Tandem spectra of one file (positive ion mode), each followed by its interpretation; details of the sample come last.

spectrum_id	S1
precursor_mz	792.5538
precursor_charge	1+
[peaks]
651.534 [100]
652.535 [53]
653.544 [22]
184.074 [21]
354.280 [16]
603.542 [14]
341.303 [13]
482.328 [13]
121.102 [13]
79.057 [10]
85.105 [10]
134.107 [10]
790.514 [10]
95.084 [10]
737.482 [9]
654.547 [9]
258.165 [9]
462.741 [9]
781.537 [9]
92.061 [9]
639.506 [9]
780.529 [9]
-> The ion is C45H79NO8P+. Retention 12.0 min.
Annotated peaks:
  121.102: C9H13+
  341.303: C21H41O3+
  354.280: C24H36NO+
  482.328: C30H44NO4+
  651.534: C43H71O4+

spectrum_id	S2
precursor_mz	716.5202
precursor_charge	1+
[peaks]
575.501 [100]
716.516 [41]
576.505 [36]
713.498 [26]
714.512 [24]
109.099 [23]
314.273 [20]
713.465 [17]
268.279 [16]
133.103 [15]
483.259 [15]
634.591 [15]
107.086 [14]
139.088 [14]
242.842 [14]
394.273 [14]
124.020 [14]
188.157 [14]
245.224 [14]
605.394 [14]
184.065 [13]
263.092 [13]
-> PE 34:2, C39H74NO8P, [M+H]+; phosphatidylethanolamine by its class-specific fragments. Retention 11.1 min.
Annotated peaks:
  107.086: C8H11+
  263.092: C14H15O5+
  394.273: C19H41NO5P+
  575.501: C37H67O4+
  716.516: C39H75NO8P+ precursor

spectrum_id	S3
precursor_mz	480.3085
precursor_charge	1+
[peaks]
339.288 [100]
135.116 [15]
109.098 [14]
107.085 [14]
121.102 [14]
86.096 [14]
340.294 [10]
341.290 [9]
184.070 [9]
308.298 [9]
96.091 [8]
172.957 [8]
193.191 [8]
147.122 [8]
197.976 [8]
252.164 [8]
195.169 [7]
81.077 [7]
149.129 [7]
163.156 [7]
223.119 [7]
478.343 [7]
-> The ion is C23H47NO7P+. Retention 6.8 min.
Annotated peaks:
  86.096: C5H12N+
  107.085: C8H11+
  135.116: C10H15+
  339.288: C21H39O3+

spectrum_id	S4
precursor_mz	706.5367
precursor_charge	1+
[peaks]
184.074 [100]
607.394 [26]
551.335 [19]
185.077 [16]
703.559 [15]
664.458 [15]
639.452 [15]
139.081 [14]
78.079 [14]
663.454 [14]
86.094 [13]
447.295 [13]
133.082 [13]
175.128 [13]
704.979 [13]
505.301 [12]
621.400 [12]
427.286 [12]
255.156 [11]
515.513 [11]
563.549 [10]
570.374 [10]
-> Lipid: PC 30:0 (C38H76NO8P, [M+H]+). Retention 11.4 min.

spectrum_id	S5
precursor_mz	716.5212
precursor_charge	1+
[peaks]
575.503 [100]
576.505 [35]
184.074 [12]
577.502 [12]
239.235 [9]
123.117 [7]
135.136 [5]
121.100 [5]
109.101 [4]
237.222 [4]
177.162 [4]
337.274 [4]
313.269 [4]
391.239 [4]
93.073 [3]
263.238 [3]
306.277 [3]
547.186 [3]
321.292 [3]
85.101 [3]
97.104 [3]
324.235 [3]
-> The ion is C39H75NO8P+. Retention 10.0 min.
Annotated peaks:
  109.101: C8H13+
  123.117: C9H15+
  237.222: C16H29O+
  575.503: C37H67O4+

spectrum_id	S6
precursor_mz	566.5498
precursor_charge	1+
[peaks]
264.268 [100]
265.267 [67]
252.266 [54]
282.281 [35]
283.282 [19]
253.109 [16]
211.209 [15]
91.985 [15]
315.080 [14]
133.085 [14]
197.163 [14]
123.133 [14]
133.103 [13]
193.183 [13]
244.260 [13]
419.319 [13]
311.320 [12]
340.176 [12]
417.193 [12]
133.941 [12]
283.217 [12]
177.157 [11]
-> Cer 18:1;O2/18:0, C36H71NO3, [M+H]+; ceramide by its class-specific fragments. Retention 11.7 min.
Annotated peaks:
  264.268: C18H34N+

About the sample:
Organism: Mus musculus
MS platform: maXis
Study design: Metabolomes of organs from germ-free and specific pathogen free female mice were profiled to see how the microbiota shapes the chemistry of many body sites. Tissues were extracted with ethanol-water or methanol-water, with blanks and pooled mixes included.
This injection: genotype: specific pathogen free; extract: ethanol-water (9:1); sex: female; health: healthy; method: extraction ethanol-water (9:1); C18 positive ESI
Data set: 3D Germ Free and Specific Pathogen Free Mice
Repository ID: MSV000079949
